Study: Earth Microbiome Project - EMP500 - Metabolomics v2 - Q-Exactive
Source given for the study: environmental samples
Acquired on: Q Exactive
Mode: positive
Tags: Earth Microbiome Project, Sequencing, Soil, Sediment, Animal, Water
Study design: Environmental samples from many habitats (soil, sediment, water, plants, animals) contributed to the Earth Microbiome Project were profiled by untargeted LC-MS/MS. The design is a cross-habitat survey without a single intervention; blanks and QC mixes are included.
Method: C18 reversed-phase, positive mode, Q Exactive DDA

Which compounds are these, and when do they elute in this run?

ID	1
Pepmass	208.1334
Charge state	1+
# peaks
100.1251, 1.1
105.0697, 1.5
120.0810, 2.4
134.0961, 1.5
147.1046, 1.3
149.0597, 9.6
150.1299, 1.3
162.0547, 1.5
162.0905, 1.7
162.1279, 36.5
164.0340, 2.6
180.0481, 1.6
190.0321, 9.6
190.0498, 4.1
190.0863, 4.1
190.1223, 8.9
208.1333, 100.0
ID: Fragment formulas: 162.1279 C11H16N+, 149.0597 C9H9O2+. Ion formula C12H18NO2+; adduct and structure open. Confidence 0.99. Elutes at 2.0 min.

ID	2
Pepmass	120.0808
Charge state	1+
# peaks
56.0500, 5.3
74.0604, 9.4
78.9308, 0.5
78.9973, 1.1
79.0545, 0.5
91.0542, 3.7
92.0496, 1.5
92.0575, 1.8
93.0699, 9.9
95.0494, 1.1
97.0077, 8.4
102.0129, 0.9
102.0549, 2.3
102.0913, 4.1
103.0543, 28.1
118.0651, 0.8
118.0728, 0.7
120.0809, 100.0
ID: Ion formula C8H10N+; adduct and structure open. May be an in-source fragment. Confidence 1.00. Elutes at 2.5 min.

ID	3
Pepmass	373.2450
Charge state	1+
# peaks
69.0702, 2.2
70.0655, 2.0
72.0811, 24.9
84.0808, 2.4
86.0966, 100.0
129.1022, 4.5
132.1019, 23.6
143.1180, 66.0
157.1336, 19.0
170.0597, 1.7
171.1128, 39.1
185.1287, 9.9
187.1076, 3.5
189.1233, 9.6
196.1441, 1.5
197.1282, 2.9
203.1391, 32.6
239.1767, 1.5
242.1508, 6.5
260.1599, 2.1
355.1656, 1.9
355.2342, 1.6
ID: Likely formula C17H32N4O5 ([M+H]+, ion C17H33N4O5+). Confidence 0.97. Elutes at 2.5 min.

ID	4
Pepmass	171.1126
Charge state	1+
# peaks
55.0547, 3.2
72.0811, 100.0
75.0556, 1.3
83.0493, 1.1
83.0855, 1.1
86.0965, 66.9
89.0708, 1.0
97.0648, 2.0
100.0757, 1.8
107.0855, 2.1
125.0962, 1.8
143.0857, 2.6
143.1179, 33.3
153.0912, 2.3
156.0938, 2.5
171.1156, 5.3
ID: Ion formula C8H15N2O2+; adduct and structure open. Confidence 1.00. Elutes at 2.1 min.

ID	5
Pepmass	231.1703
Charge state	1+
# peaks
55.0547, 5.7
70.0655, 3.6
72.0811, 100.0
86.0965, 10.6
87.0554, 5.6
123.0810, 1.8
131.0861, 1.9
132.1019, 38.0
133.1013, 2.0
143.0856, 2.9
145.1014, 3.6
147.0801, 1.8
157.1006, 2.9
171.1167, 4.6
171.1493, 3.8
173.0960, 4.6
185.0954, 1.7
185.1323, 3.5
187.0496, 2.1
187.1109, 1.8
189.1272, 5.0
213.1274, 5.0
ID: Likely formula C11H22N2O3 ([M+H]+, ion C11H23N2O3+). Class: Carboxylic acids and derivatives. Confidence 0.95. Elutes at 2.0 min.
Ranked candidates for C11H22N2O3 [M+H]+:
- 0.08 Valylleucine, CC(C)CC(NC(=O)C(N)C(C)C)C(=O)O
- 0.05 ValylIsoleucine, CCC(C)C(NC(=O)C(N)C(C)C)C(=O)O
- 0.87 not listed

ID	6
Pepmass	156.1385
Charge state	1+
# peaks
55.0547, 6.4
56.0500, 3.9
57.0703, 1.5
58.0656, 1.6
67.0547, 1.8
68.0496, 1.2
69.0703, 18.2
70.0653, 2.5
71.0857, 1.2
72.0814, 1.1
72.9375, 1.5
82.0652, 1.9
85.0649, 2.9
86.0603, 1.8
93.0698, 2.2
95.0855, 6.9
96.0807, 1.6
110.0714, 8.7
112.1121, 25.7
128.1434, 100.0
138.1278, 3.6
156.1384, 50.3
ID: Ion formula C9H18NO+; adduct and structure open. Confidence 0.99. Elutes at 2.0 min.

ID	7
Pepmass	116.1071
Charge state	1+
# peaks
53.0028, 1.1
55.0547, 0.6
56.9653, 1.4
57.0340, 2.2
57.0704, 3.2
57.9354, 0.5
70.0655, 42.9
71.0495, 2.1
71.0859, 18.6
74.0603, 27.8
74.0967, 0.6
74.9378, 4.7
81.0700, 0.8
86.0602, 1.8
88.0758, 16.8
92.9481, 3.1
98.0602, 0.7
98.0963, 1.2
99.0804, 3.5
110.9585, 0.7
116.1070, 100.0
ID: Ion formula C6H14NO+; adduct and structure open. Class: Fatty Acyls. Confidence 1.00. Elutes at 2.4 min.

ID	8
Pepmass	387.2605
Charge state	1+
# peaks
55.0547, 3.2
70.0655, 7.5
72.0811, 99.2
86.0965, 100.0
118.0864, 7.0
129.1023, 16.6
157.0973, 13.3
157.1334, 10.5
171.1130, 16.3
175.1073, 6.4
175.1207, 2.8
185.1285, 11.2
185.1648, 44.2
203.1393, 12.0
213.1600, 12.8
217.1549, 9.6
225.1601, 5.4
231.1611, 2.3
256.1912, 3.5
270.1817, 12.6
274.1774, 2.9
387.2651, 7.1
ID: Main product ions: 185.1648 C10H21N2O+, 86.0965 C5H12N+, 72.0811 C4H10N+. Likely formula C18H34N4O5 ([M+H]+, ion C18H35N4O5+). Class: Polypeptides. Confidence 0.98. Elutes at 2.6 min.

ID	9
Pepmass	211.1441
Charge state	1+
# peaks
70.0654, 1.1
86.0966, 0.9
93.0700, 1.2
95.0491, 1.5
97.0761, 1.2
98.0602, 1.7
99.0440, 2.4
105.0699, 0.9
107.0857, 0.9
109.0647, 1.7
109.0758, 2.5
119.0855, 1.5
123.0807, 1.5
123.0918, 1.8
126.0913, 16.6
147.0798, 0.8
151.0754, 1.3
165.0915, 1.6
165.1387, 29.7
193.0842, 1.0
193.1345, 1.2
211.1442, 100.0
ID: Likely formula C11H18N2O2 ([M+H]+, ion C11H19N2O2+). Confidence 0.86. Elutes at 1.9 min.
Ranked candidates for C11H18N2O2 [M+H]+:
- 0.48 Cyclo(proline-leucine), CC(C)CC1NC(=O)C2CCCN2C1=O
- 0.03 2-(3,5-dimethylpyrazol-1-yl)hexanoic acid, CCCCC(C(=O)O)n1nc(C)cc1C
- 0.49 not listed

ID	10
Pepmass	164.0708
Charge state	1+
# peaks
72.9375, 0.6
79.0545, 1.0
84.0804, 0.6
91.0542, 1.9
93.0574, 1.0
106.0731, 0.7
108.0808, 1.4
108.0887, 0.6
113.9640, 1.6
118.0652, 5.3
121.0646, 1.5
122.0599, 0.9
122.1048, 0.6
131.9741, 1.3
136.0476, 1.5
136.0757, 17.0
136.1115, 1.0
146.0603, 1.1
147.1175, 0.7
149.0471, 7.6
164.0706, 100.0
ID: Likely formula C9H9NO2 ([M+H]+, ion C9H10NO2+). Confidence 0.93. Elutes at 2.3 min.

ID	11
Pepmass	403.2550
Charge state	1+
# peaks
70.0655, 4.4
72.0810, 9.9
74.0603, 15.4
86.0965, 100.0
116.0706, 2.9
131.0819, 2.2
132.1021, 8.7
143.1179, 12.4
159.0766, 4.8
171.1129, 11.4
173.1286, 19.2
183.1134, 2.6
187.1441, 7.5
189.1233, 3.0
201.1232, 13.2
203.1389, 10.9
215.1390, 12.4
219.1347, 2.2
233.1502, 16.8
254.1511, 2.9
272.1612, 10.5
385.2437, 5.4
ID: Assigned ions: 233.1502 C10H21N2O4+, 201.1232 C9H17N2O3+, 86.0965 C5H12N+, 74.0603 C3H8NO+. Likely formula C18H34N4O6 ([M+H]+, ion C18H35N4O6+). Class: Polypeptides. Confidence 0.96. Elutes at 2.5 min.

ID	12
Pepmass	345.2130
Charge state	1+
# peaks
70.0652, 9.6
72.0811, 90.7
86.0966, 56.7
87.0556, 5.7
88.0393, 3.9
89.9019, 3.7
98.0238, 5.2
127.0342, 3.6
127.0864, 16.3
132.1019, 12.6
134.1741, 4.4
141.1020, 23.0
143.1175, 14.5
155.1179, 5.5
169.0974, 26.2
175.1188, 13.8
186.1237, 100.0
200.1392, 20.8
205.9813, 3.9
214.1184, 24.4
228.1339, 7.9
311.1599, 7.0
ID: Peaks explained: 214.1184 C9H16N3O3+, 186.1237 C8H16N3O2+, 169.0974 C8H13N2O2+, 141.1020 C7H13N2O+, 86.0966 C5H12N+, 72.0811 C4H10N+. Likely formula C15H28N4O5 ([M+H]+, ion C15H29N4O5+). Confidence 0.98. Elutes at 2.1 min.
Ranked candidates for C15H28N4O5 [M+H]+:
- 0.11 Asn-Val-Ile, CCC(C)C(NC(=O)C(NC(=O)C(N)CC(N)=O)C(C)C)C(=O)O
- 0.05 Asn-Val-Leu, CC(C)CC(NC(=O)C(NC(=O)C(N)CC(N)=O)C(C)C)C(=O)O
- 0.84 not listed

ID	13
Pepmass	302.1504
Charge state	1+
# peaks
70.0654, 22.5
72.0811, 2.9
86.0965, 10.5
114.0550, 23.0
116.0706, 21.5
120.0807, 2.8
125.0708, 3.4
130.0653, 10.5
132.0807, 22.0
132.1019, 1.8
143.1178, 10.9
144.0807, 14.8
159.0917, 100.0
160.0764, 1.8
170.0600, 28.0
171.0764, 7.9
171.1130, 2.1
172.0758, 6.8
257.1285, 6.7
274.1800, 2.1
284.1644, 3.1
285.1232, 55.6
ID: Tentative: trp-pro (C16H19N3O3, [M+H]+), NC(Cc1c[nH]c2ccccc12)C(=O)N1CCCC1C(=O)O, or a close isomer. Class: Organic acids and derivatives / Carboxylic acids and derivatives. Elutes at 2.6 min.

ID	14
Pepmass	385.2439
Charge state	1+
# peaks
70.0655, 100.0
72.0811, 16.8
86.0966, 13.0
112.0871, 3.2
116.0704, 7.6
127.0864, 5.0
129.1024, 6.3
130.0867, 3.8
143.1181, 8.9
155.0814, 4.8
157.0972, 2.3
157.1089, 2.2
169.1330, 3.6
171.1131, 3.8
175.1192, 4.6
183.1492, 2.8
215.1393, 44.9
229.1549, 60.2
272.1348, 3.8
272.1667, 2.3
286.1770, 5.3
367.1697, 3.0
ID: Likely formula C18H32N4O5 ([M+H]+, ion C18H33N4O5+). Class: Polypeptides. Confidence 0.98. Elutes at 2.6 min.
Ranked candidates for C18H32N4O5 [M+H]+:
- 0.04 CC(C)CC(NC(=O)C1CCCN1C(=O)CNC(=O)C(N)C(C)C)C(=O)O (in silico)
- 0.04 CCC(C)C(NC(=O)C1CCCN1C(=O)CNC(=O)C(N)C(C)C)C(=O)O (in silico)
- 0.03 CCC(C)C(NC(=O)C1CCCN1C(=O)C(NC(=O)CN)C(C)C)C(=O)O (in silico)
- 0.89 not listed

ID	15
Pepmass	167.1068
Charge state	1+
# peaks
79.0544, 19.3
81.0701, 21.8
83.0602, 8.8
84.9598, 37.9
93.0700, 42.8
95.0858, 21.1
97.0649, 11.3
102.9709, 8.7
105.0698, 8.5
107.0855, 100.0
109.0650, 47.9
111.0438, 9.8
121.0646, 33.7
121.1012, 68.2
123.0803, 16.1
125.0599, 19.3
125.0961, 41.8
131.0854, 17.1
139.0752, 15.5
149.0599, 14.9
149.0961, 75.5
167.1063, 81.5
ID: Ion formula C10H15O2+; adduct and structure open. Confidence 1.00. Elutes at 1.8 min.

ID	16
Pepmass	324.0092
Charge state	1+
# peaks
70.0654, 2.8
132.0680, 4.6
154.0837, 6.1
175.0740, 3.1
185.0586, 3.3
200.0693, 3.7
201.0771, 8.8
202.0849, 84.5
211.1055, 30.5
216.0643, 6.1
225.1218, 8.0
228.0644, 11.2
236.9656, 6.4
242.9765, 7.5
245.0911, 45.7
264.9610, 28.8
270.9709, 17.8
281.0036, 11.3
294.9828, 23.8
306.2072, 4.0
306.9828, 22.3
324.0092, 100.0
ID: Fragment formulas: 294.9828 C10H8BrN4O2+, 264.9610 C10H6BrN2O2+. Likely formula C11H10BrN5O2 ([M+H]+, ion C11H11BrN5O2+). Confidence 0.91. Elutes at 2.2 min.
Ranked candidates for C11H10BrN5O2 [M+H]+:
- 0.30 10Z-Hymenialdisine, NC1=NC(=O)C(=C2CCNC(=O)c3[nH]c(Br)cc32)N1
- 0.14 Nc1nc(O)c(C2=CCNC(=O)c3[nH]cc(Br)c32)[nH]1
- 0.56 not listed

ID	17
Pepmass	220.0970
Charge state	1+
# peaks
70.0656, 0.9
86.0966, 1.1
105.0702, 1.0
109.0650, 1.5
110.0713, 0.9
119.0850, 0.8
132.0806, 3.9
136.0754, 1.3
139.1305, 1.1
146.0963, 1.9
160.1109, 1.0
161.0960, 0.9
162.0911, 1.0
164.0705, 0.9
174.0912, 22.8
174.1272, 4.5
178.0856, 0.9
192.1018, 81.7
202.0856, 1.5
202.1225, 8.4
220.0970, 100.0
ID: Ion formula C12H14NO3+; adduct and structure open. Confidence 0.99. Elutes at 2.2 min.

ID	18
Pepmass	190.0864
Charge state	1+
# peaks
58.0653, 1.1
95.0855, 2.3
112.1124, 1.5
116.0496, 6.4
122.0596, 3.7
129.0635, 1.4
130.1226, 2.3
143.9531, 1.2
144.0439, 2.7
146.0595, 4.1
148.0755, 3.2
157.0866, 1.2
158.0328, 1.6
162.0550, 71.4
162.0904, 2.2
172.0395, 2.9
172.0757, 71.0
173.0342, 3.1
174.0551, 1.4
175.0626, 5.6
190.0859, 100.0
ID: Assigned ions: 172.0757 C11H10NO+, 162.0550 C9H8NO2+, 146.0595 C9H8NO+, 116.0496 C8H6N+. Ion formula C11H12NO2+; adduct and structure open. Confidence 1.00. Elutes at 2.0 min.

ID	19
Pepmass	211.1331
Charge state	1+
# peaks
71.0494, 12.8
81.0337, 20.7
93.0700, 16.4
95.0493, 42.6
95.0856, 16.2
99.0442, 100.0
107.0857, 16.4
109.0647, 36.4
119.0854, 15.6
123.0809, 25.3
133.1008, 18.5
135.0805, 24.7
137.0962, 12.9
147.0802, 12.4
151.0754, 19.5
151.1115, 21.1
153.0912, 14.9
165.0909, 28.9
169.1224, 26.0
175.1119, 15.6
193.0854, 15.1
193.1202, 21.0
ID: Ion formula C12H19O3+; adduct and structure open. Confidence 1.00. Elutes at 2.4 min.

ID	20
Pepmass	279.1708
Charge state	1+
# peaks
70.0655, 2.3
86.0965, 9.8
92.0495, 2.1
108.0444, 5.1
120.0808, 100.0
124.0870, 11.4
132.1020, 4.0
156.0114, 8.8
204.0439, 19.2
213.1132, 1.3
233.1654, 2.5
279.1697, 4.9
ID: Peaks explained: 120.0808 C8H10N+, 108.0444 C6H6NO+, 86.0965 C5H12N+. Likely formula C15H22N2O3 ([M+H]+, ion C15H23N2O3+). Class: Carboxylic acids and derivatives. Confidence 0.99. Elutes at 2.5 min.
Ranked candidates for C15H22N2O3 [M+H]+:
- 0.06 H-Phe-Leu-OH, CC(C)CC(NC(=O)C(N)Cc1ccccc1)C(=O)O
- 0.04 Phenylalanylisoleucine, CCC(C)C(NC(=O)C(N)Cc1ccccc1)C(=O)O
- 0.90 not listed

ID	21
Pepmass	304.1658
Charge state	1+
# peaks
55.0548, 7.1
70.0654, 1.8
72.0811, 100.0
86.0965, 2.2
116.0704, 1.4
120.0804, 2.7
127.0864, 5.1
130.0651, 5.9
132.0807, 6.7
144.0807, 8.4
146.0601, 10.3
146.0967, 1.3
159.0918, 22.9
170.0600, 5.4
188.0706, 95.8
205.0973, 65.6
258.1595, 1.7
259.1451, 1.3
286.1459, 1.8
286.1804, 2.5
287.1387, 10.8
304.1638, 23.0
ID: Losses: H3N (ammonia) to 287.1387. Characteristic ions: 159.0918 tryptophan immonium, 72.0811 valine immonium. Neutral formula C16H21N3O3 ([M+H]+); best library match Val-trp, SMILES CC(C)C(N)C(=O)NC(Cc1c[nH]c2ccccc12)C(=O)O. Belongs to Organic acids and derivatives / Carboxylic acids and derivatives. Elutes at 2.4 min.

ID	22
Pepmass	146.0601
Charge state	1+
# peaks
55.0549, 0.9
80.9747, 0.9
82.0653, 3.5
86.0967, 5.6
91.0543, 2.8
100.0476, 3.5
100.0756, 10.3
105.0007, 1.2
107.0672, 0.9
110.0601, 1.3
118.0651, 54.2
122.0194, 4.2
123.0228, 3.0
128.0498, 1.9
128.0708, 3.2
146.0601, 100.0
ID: Peaks explained: 118.0651 C8H8N+, 91.0543 C7H7+. Ion formula C9H8NO+; adduct and structure open. Confidence 1.00. Elutes at 1.8 min.

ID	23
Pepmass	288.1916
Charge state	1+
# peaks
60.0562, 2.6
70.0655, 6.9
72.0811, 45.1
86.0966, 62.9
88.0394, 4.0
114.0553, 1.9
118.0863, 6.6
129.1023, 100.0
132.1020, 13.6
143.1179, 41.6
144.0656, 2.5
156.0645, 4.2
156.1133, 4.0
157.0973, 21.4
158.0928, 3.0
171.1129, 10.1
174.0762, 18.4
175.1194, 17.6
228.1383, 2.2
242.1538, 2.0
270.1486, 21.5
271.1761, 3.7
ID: Likely formula C13H25N3O4 ([M+H]+, ion C13H26N3O4+). Class: Carboxylic acids and derivatives. Confidence 0.94. Elutes at 2.2 min.
Ranked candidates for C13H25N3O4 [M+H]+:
- 0.32 Gly-Val-Leu, CC(C)CC(NC(=O)C(NC(=O)CN)C(C)C)C(=O)O
- 0.07 Gly-Val-Ile, CCC(C)C(NC(=O)C(NC(=O)CN)C(C)C)C(=O)O
- 0.61 not listed

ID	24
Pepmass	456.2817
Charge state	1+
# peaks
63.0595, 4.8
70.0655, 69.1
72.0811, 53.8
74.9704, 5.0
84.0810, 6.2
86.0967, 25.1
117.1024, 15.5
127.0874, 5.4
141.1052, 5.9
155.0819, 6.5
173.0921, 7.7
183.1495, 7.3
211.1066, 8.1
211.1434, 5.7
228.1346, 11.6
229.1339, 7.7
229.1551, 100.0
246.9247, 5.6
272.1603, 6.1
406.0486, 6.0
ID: Likely formula C21H37N5O6 ([M+H]+, ion C21H38N5O6+). Confidence 0.97. Elutes at 2.3 min.
Ranked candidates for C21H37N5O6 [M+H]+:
- 0.05 CC(C)CC(NC(=O)C1CCCN1C(=O)C(CCC(N)=O)NC(=O)C(N)C(C)C)C(=O)O (in silico)
- 0.05 CCC(C)C(NC(=O)C1CCCN1C(=O)C(CCC(N)=O)NC(=O)C(N)C(C)C)C(=O)O (in silico)
- 0.90 not listed

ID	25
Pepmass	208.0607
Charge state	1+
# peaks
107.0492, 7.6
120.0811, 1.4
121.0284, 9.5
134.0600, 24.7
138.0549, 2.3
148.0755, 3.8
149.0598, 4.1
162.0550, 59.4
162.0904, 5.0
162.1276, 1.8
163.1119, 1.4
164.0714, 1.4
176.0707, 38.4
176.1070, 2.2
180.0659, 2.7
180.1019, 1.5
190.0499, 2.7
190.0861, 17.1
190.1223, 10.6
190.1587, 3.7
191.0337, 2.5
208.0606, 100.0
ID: Fragments: 180.0659 C9H10NO3+, 162.0550 C9H8NO2+, 149.0598 C9H9O2+, 134.0600 C8H8NO+, 121.0284 C7H5O2+, 107.0492 C7H7O+. Likely formula C10H9NO4 ([M+H]+, ion C10H10NO4+). Confidence 0.75. Elutes at 2.4 min.
